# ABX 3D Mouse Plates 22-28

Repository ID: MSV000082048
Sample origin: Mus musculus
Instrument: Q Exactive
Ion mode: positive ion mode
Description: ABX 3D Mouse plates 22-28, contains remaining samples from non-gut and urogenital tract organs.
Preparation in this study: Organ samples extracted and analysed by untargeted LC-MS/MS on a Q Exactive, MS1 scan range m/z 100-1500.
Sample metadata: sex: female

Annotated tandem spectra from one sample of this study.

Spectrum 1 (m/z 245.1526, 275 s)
69.0699 : 46 C5H9+; 81.0335 : 35 C5H5O+; 81.0699 : 67 C6H9+; 84.0807 : 38; 91.0542 : 52 C7H7+; 93.0701 : 39 C7H9+; 95.0853 : 66 C7H11+; 105.0696 : 50 C8H9+; 107.0852 : 64 C8H11+; 109.0649 : 56 C7H9O+; 109.1010 : 56 C8H13+; 117.0697 : 185 C9H9+; 119.0857 : 54 C9H11+; 129.0698 : 82 C10H9+; 131.0853 : 230 C10H11+; 135.1164 : 36 C10H15+; 143.0853 : 201 C11H11+; 145.0640 : 67 C10H9O+; 145.1014 : 162 C11H13+; 147.0798 : 47 C10H11O+ (loss of C6H10O); 157.0658 : 41; 157.1010 : 186 C12H13+ (loss of C4H8O2); 159.1160 : 34 C12H15+ (loss of C4H6O2); 171.1169 : 60 C13H15+ (loss of C3H6O2); 173.1319 : 280 C13H17+ (loss of C3H4O2); 175.1466 : 40; 181.1010 : 60 C14H13+ (loss of C2H8O2); 183.1169 : 39 C14H15+ (loss of C2H6O2); 185.0950 : 47 C13H13O+ (loss of C3H8O); 185.1319 : 214 C14H17+ (loss of C2H4O2); 199.1476 : 246 C15H19+ (loss of CH2O2); 201.1267 : 444 C14H17O+ (loss of C2H4O); 225.2148 : 37; 227.1422 : 169 C16H19O+ (loss of H2O); 245.1538 : 999 C16H21O2+ precursor.
Result: The ion is C16H21O2+.
Ranked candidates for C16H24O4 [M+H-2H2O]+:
CC1CCCC=CC2CC(O)CC2C(O)C=CC(=O)O1: 24%
not listed: 76%

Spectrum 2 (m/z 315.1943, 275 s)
55.0182 : 41 C3H3O+; 55.0546 : 56 C4H7+; 65.9775 : 52; 67.0545 : 47 C5H7+; 71.0857 : 750 C5H11+; 86.0965 : 85; 91.0540 : 52 C7H7+; 93.0700 : 69 C7H9+; 99.0805 : 516 C6H11O+; 104.1068 : 224; 128.0623 : 51; 129.0697 : 100 C10H9+; 133.0643 : 119 C9H9O+; 133.1022 : 52; 142.1589 : 76; 145.0639 : 57 C10H9O+; 145.1004 : 51 C11H13+; 155.0860 : 58 C12H11+; 157.1011 : 63 C12H13+; 171.1164 : 72 C13H15+; 178.8765 : 46; 181.1009 : 78 C14H13+; 183.0798 : 126 C13H11O+; 185.0959 : 61 C13H13O+; 189.1269 : 60 C13H17O+; 195.9483 : 55; 199.1111 : 653 C14H15O+; 201.0905 : 449 C13H13O2+; 217.0826 : 54; 217.1220 : 609 C14H17O2+ (loss of C6H10O); 229.0765 : 60; 241.1190 : 64; 269.1870 : 90; 297.1482 : 61; 297.1840 : 285 C20H25O2+ (loss of H2O); 315.1950 : 999 C20H27O3+ precursor.
Result: The ion is best explained as C20H27O3+.

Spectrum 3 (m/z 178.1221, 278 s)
55.0545 : 10 C4H7+; 57.0337 : 12 C3H5O+; 58.0654 : 28 C3H8N+; 67.0543 : 44 C5H7+; 69.0701 : 12 C5H9+; 79.0541 : 22 C6H7+ (loss of C5H9NO); 81.0333 : 16 C5H5O+ (loss of C6H11N); 81.0697 : 46 C6H9+ (loss of C5H7NO); 88.0211 : 17; 91.0540 : 64 C7H7+ (loss of C4H9NO); 93.0696 : 59 C7H9+ (loss of C4H7NO); 95.0490 : 14 C6H7O+ (loss of C5H9N); 95.0853 : 25 C7H11+ (loss of C4H5NO); 105.0696 : 51 C8H9+ (loss of C3H7NO); 107.0487 : 47 C7H7O+ (loss of C4H9N); 107.0852 : 53 C8H11+ (loss of C3H5NO); 108.0804 : 16 C7H10N+ (loss of C4H6O); 109.0644 : 67 C7H9O+ (loss of C4H7N); 109.1014 : 15 C8H13+ (loss of C3H3NO); 117.0693 : 24 C9H9+ (loss of C2H7NO); 119.0491 : 117 C8H7O+ (loss of C3H9N); 119.0853 : 81 C9H11+ (loss of C2H5NO); 121.1007 : 25 C9H13+ (loss of C2H3NO); 123.0432 : 15; 131.0850 : 28 C10H11+ (loss of CH5NO); 133.0642 : 24 C9H9O+ (loss of C2H7N); 133.1005 : 52 C10H13+ (loss of CH3NO); 135.0795 : 16 C9H11O+ (loss of C2H5N); 135.1167 : 18 C10H15+ (loss of HNCO); 136.1123 : 95 C9H14N+ (loss of C2H2O); 137.0955 : 57 C9H13O+ (loss of C2H3N); 150.1266 : 19 C10H16N+ (loss of CO); 155.9742 : 50; 159.1169 : 21; 172.9512 : 13; 178.1220 : 999 C11H16NO+ precursor.
Result: Ion formula probably C11H16NO+.

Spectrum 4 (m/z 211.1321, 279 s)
55.0546 : 189 C4H7+; 67.0544 : 180 C5H7+; 69.0338 : 47 C4H5O+; 69.0701 : 94 C5H9+; 79.0542 : 203 C6H7+; 81.0335 : 999 C5H5O+; 81.0697 : 215 C6H9+; 83.0493 : 319 C5H7O+; 83.0855 : 454 C6H11+; 85.0285 : 39; 91.0540 : 231 C7H7+; 93.0696 : 162 C7H9+; 95.0490 : 339 C6H7O+; 95.0855 : 134 C7H11+; 97.1011 : 111 C7H13+; 105.0697 : 185 C8H9+; 107.0487 : 58 C7H7O+; 107.0854 : 47 C8H11+; 109.0646 : 52 C7H9O+; 109.1009 : 41 C8H13+; 111.0802 : 136 C7H11O+; 119.0858 : 235 C9H11+ (loss of C3H8O3); 121.1008 : 40 C9H13+ (loss of C3H6O3); 129.0695 : 96 C10H9+ (loss of C2H10O3); 131.0852 : 118 C10H11+ (loss of C2H8O3); 133.1011 : 175 C10H13+ (loss of C2H6O3); 137.0959 : 37; 147.0803 : 39; 147.1164 : 154 C11H15+ (loss of CH2O2 + H2O); 149.0960 : 56 C10H13O+ (loss of C2H6O2); 155.0855 : 50; 157.1008 : 211 C12H13+ (loss of 3 H2O); 169.1003 : 56; 175.1115 : 271 C12H15O+ (loss of 2 H2O); 193.1217 : 510 C12H17O2+ (loss of H2O); 211.1321 : 234 C12H19O3+ precursor.
Result: The ion is C12H19O3+.

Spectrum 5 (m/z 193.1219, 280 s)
55.0183 : 43 C3H3O+; 55.0545 : 56 C4H7+; 57.0339 : 47 C3H5O+; 58.0655 : 243; 67.0545 : 135 C5H7+; 69.0700 : 47 C5H9+; 71.0130 : 168 C3H3O2+; 71.0857 : 140 C5H11+; 79.0543 : 142 C6H7+; 81.0336 : 556 C5H5O+; 81.0699 : 212 C6H9+; 83.0855 : 54 C6H11+; 84.9597 : 52; 91.0542 : 250 C7H7+; 93.0697 : 135 C7H9+; 95.0489 : 388 C6H7O+ (loss of C6H10O); 95.0855 : 161 C7H11+ (loss of C5H6O2); 105.0698 : 248 C8H9+ (loss of C4H8O2); 107.0492 : 110 C7H7O+ (loss of C5H10O); 109.0648 : 113 C7H9O+ (loss of C5H8O); 119.0853 : 246 C9H11+ (loss of C3H6O2); 123.0433 : 44 C7H7O2+ (loss of C5H10); 123.1168 : 44 C9H15+ (loss of C3H2O2); 129.0694 : 115 C10H9+ (loss of C2H8O2); 131.0852 : 57 C10H11+ (loss of C2H6O2); 133.0646 : 232 C9H9O+ (loss of C3H8O); 133.1009 : 363 C10H13+ (loss of C2H4O2); 135.0438 : 740 C8H7O2+ (loss of C4H10); 137.0599 : 108 C8H9O2+ (loss of C4H8); 147.1168 : 161 C11H15+ (loss of CH2O2); 149.0962 : 64 C10H13O+ (loss of C2H4O); 157.1008 : 60 C12H13+ (loss of 2 H2O); 165.1267 : 203 C11H17O+ (loss of CO); 175.1115 : 166 C12H15O+ (loss of H2O); 175.1478 : 115; 193.1219 : 999 C12H17O2+ precursor.
Result: The ion is C12H17O2+. May be an in-source fragment of 4.

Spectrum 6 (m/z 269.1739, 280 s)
55.0547 : 103 C4H7+; 57.0338 : 202 C3H5O+; 57.0704 : 29; 67.0545 : 682 C5H7+; 69.0700 : 262 C5H9+; 71.0495 : 30; 79.0543 : 275 C6H7+; 81.0338 : 35; 81.0699 : 999 C6H9+; 83.0493 : 52 C5H7O+; 83.0855 : 341 C6H11+; 85.0647 : 45 C5H9O+; 91.0542 : 164 C7H7+; 93.0698 : 653 C7H9+; 95.0487 : 34; 95.0854 : 299 C7H11+; 97.0647 : 193 C6H9O+; 105.0697 : 40 C8H9+; 107.0852 : 426 C8H11+; 109.1008 : 52 C8H13+; 111.0802 : 125 C7H11O+; 117.0698 : 124 C9H9+; 121.1008 : 240 C9H13+; 123.1167 : 62 C9H15+; 131.0856 : 109 C10H11+; 133.1011 : 170 C10H13+; 135.1161 : 150 C10H15+; 149.1322 : 655 C11H17+; 151.1112 : 29; 151.8209 : 29; 159.1167 : 272 C12H15+; 177.1273 : 195 C12H17O+ (loss of C3H8O3); 195.1380 : 181 C12H19O2+ (loss of C3H6O2); 213.1485 : 34; 259.0562 : 30; 269.1740 : 720 C15H25O4+ precursor.
Result: The ion is C15H25O4+.

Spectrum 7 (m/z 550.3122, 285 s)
60.0811 : 40 C3H10N+; 86.0963 : 164 C5H12N+; 104.1068 : 413 C5H14NO+; 105.1100 : 11; 124.9995 : 59 C2H6O4P+; 184.0729 : 999 C5H15NO4P+; 185.0766 : 22; 532.3022 : 11; 550.3125 : 33 C26H49NO9P+ precursor.
Result: The ion is C26H49NO9P+. Class: Glycerophospholipids.

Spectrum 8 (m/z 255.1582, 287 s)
57.0702 : 89 C4H9+; 83.0855 : 22; 84.9597 : 97; 93.0700 : 17; 95.0855 : 30; 107.0848 : 20; 109.1011 : 160 C8H13+; 125.0961 : 26; 135.0801 : 22; 137.0961 : 70 C9H13O+; 139.0751 : 114 C8H11O2+; 149.1321 : 120 C11H17+; 151.1478 : 95 C11H19+; 153.0914 : 21; 158.9276 : 57; 167.1431 : 69 C11H19O+ (loss of C3H4O3); 171.8235 : 13; 175.1476 : 18; 176.9377 : 30; 191.1427 : 31; 193.1582 : 32; 195.1376 : 999 C12H19O2+ (loss of C2H4O2); 196.1410 : 65; 204.9326 : 62; 214.9176 : 17; 232.9279 : 118; 250.9387 : 72; 255.1586 : 65 C14H23O4+ precursor.
Result: Ion C14H23O4+, likely [M+H]+ of C14H22O4; structure open.

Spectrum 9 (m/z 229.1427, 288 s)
55.0546 : 31; 57.0340 : 147 C3H5O+; 59.0496 : 19; 67.0545 : 598 C5H7+; 71.0493 : 30; 79.0545 : 18; 81.0699 : 68 C6H9+; 83.0855 : 67 C6H11+; 84.9598 : 16; 85.0647 : 14; 91.0541 : 20; 93.0698 : 27; 95.0853 : 60 C7H11+; 109.1011 : 999 C8H13+; 110.1043 : 25; 111.0806 : 18; 117.0688 : 14; 119.0852 : 104 C9H11+; 119.9007 : 13; 122.9885 : 14; 127.0329 : 20; 137.0956 : 28; 155.0850 : 21; 155.1068 : 106 C9H15O2+ (loss of C3H6O2); 169.1008 : 34; 173.0959 : 12; 173.1169 : 242 C9H17O3+ (loss of C3H4O); 185.1325 : 17; 229.1430 : 309 C12H21O4+ precursor.
Result: Ion C12H21O4+, likely [M+H]+ of C12H20O4; structure open.

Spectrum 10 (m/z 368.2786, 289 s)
55.0547 : 39; 60.0448 : 41 C2H6NO+; 67.0545 : 73 C5H7+; 69.0702 : 47 C5H9+; 71.0858 : 83 C5H11+; 79.0544 : 55 C6H7+; 81.0699 : 95 C6H9+; 83.0856 : 60 C6H11+; 93.0696 : 87 C7H9+; 95.0853 : 62 C7H11+; 97.1012 : 75 C7H13+; 99.0803 : 38; 105.0699 : 40 C8H9+; 107.0854 : 88 C8H11+; 109.1012 : 59 C8H13+; 119.0853 : 32; 121.1010 : 56 C9H13+; 125.0959 : 57 C8H13O+; 133.1013 : 39; 135.1164 : 62 C10H15+; 147.1170 : 21; 149.1321 : 53 C11H17+; 152.1431 : 22; 163.1116 : 21; 163.1479 : 21; 259.2055 : 69 C18H27O+; 276.2313 : 172 C18H30NO+ (loss of C3H8O3); 277.2144 : 110; 291.2314 : 111 C19H31O2+ (loss of C2H7NO2); 293.2102 : 39; 306.2424 : 41 C19H32NO2+ (loss of C2H6O2); 308.2576 : 999 C19H34NO2+ (loss of C2H4O2); 309.2639 : 92; 318.2424 : 36; 350.2694 : 75 C21H36NO3+ (loss of H2O); 368.2794 : 368 C21H38NO4+ precursor.
Result: The ion is C21H38NO4+.

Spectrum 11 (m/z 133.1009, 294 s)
55.0182 : 16; 55.0546 : 23; 56.9651 : 16; 64.9275 : 14; 67.0544 : 22; 74.9378 : 23; 79.0543 : 57 C6H7+ (loss of C4H6); 89.0018 : 11; 91.0542 : 490 C7H7+ (loss of C3H6); 103.0542 : 24; 105.0698 : 999 C8H9+ (loss of C2H4); 106.0731 : 59; 115.0541 : 14; 115.9639 : 15; 131.0852 : 75; 133.1010 : 861 C10H13+ precursor.
Result: The ion is C10H13+.

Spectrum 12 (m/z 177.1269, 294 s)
55.0183 : 11 C3H3O+; 55.0546 : 44 C4H7+; 57.0338 : 55 C3H5O+; 67.0545 : 99 C5H7+; 69.0700 : 49 C5H9+; 71.0492 : 35 C4H7O+; 79.0543 : 139 C6H7+ (loss of C6H10O); 81.0334 : 47 C5H5O+ (loss of C7H12); 81.0699 : 147 C6H9+ (loss of C6H8O); 83.0492 : 38 C5H7O+ (loss of C7H10); 83.0855 : 13 C6H11+ (loss of C6H6O); 91.0541 : 156 C7H7+ (loss of C5H10O); 93.0698 : 267 C7H9+ (loss of C5H8O); 95.0489 : 22 C6H7O+ (loss of C6H10); 95.0854 : 48 C7H11+ (loss of C5H6O); 105.0697 : 128 C8H9+ (loss of C4H8O); 107.0489 : 99 C7H7O+ (loss of C5H10); 107.0853 : 193 C8H11+ (loss of C4H6O); 109.0648 : 19 C7H9O+ (loss of C5H8); 109.1010 : 16 C8H13+ (loss of C4H4O); 117.0697 : 254 C9H9+ (loss of C3H8O); 119.0492 : 21 C8H7O+ (loss of C4H10); 119.0855 : 84 C9H11+ (loss of C3H6O); 121.0646 : 88 C8H9O+ (loss of C4H8); 121.1010 : 89 C9H13+ (loss of C3H4O); 123.0799 : 37 C8H11O+ (loss of C4H6); 131.0854 : 207 C10H11+ (loss of C2H6O); 133.1010 : 122 C10H13+ (loss of C2H4O); 135.0802 : 101 C9H11O+ (loss of C3H6); 135.1165 : 67 C10H15+ (loss of C2H2O); 147.1165 : 13 C11H15+ (loss of CH2O); 149.0959 : 79 C10H13O+ (loss of C2H4); 149.1324 : 151 C11H17+ (loss of CO); 159.0798 : 13; 159.1169 : 281 C12H15+ (loss of H2O); 177.1271 : 999 C12H17O+ precursor.
Result: The ion is C12H17O+.

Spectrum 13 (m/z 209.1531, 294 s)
55.0547 : 56 C4H7+; 67.0545 : 147 C5H7+; 69.0703 : 60 C5H9+; 71.0494 : 79 C4H7O+; 79.0542 : 245 C6H7+; 81.0699 : 186 C6H9+; 83.0490 : 83 C5H7O+; 85.0648 : 66 C5H9O+; 91.0541 : 85 C7H7+; 93.0699 : 406 C7H9+; 95.0490 : 55 C6H7O+; 95.0856 : 214 C7H11+; 97.0645 : 77 C6H9O+; 105.0696 : 144 C8H9+; 107.0490 : 72 C7H7O+; 107.0853 : 292 C8H11+; 111.0804 : 244 C7H11O+ (loss of C6H10O); 117.0697 : 188; 119.0852 : 85 C9H11+ (loss of C4H10O2); 121.0647 : 208 C8H9O+ (loss of C5H12O); 121.1009 : 195 C9H13+ (loss of C4H8O2); 123.0806 : 55 C8H11O+ (loss of C5H10O); 131.0853 : 203 C10H11+ (loss of C3H10O2); 133.1011 : 198 C10H13+ (loss of C3H8O2); 135.0803 : 234 C9H11O+ (loss of C4H10O); 135.1165 : 82 C10H15+ (loss of C3H6O2); 149.0962 : 53 C10H13O+ (loss of C3H8O); 149.1320 : 348 C11H17+ (loss of C2H4O2); 151.1117 : 148 C10H15O+ (loss of C3H6O); 159.1167 : 395 C12H15+ (loss of CH6O2); 167.0855 : 55; 177.1271 : 580 C12H17O+ (loss of CH4O); 181.1019 : 57; 191.1428 : 194 C13H19O+ (loss of H2O); 191.7832 : 41; 209.1528 : 999 C13H21O2+ precursor.
Result: The ion is C13H21O2+.

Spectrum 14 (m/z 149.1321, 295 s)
53.0230 : 6; 55.0182 : 14; 55.0546 : 36 C4H7+ (loss of C7H10); 67.0545 : 109 C5H7+ (loss of C6H10); 69.0701 : 76 C5H9+ (loss of C6H8); 79.0543 : 260 C6H7+ (loss of C5H10); 81.0699 : 292 C6H9+ (loss of C5H8); 83.0855 : 13; 91.0542 : 74 C7H7+ (loss of C4H10); 93.0698 : 534 C7H9+ (loss of C4H8); 95.0854 : 44 C7H11+ (loss of C4H6); 103.0536 : 10; 105.0698 : 43 C8H9+ (loss of C3H8); 107.0489 : 101; 107.0854 : 446 C8H11+ (loss of C3H6); 121.0281 : 19; 121.0647 : 54; 121.1009 : 217 C9H13+ (loss of C2H4); 122.0193 : 12; 122.1043 : 9; 125.9603 : 8; 130.9665 : 9; 131.0854 : 42; 149.1323 : 999 C11H17+ precursor.
Result: The ion is C11H17+.

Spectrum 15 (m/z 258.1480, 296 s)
55.0546 : 10; 67.0545 : 69 C5H7+; 79.0543 : 18; 80.0934 : 11; 81.0338 : 13; 81.0701 : 95 C6H9+; 93.0698 : 18; 95.0855 : 95 C7H11+; 104.1069 : 120 C5H14NO+; 105.0696 : 19; 118.0647 : 94 C8H8N+; 124.9999 : 15; 130.0646 : 121 C9H8N+; 131.0853 : 16; 140.0678 : 27; 141.0701 : 13; 142.0646 : 51 C10H8N+; 144.0804 : 56 C10H10N+; 145.0521 : 49; 145.1009 : 16; 146.0598 : 29; 156.0806 : 67 C11H10N+; 156.1151 : 12; 168.0804 : 17; 170.0605 : 16; 170.0959 : 73 C12H12N+ (loss of C4H8O2); 182.0964 : 46 C13H12N+ (loss of C3H8O2); 183.1030 : 14; 184.0750 : 62 C12H10NO+ (loss of C4H10O); 184.1120 : 56 C13H14N+ (loss of C3H6O2); 201.1265 : 15; 201.1445 : 15; 212.1431 : 130 C15H18N+ (loss of CH2O2); 240.1380 : 999 C16H18NO+ (loss of H2O); 241.1413 : 79; 258.1481 : 531 C16H20NO2+ precursor.
Result: Ion C16H20NO2+, likely [M+H]+ of C16H19NO2; structure open.

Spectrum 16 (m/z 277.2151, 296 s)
55.0546 : 81 C4H7+; 57.0703 : 40 C4H9+; 67.0545 : 241 C5H7+; 69.0699 : 76 C5H9+; 71.0857 : 123 C5H11+; 79.0543 : 197 C6H7+; 81.0700 : 238 C6H9+; 83.0854 : 43 C6H11+; 91.0541 : 107 C7H7+; 93.0698 : 377 C7H9+; 95.0854 : 216 C7H11+; 97.0647 : 38 C6H9O+; 99.0805 : 74 C6H11O+; 105.0698 : 118 C8H9+; 107.0854 : 320 C8H11+; 109.1010 : 162 C8H13+; 119.0853 : 115 C9H11+; 121.1010 : 266 C9H13+; 123.1166 : 31 C9H15+; 131.0855 : 42 C10H11+; 133.1008 : 92 C10H13+; 135.1165 : 275 C10H15+; 141.1273 : 31 C9H17O+; 143.0853 : 33 C11H11+; 145.1011 : 86 C11H13+; 147.1163 : 128 C11H15+; 149.1320 : 185 C11H17+; 151.1120 : 69 C10H15O+; 157.1014 : 44; 161.1320 : 93 C12H17+; 163.1115 : 113 C11H15O+; 163.1479 : 36 C12H19+; 175.1480 : 72 C13H19+; 241.1944 : 41 C18H25+ (loss of 2 H2O); 259.2054 : 95 C18H27O+ (loss of H2O); 277.2158 : 999 C18H29O2+ precursor.
Result: The ion is C18H29O2+.

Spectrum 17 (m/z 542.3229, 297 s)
60.0811 : 31; 86.0965 : 148 C5H12N+; 104.1069 : 338 C5H14NO+; 124.9995 : 57 C2H6O4P+; 184.0731 : 999 C5H15NO4P+; 185.0764 : 30; 483.2113 : 10.
Result: lysophosphatidylcholine; LPC 20:5; C28H48NO7P; [M+H]+.

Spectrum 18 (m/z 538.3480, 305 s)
60.0812 : 53 C3H10N+; 86.0964 : 207 C5H12N+; 104.1068 : 939 C5H14NO+; 105.1101 : 27; 124.9997 : 64 C2H6O4P+; 184.0730 : 999 C5H15NO4P+; 185.0765 : 40; 502.3300 : 23; 520.3383 : 118 C26H51NO7P+ (loss of H2O); 521.3416 : 10; 538.3497 : 11 C26H53NO8P+ precursor.
Result: Lipid LPC 18:1;O (C26H52NO8P, [M+H]+); chains and positions are not fixed.
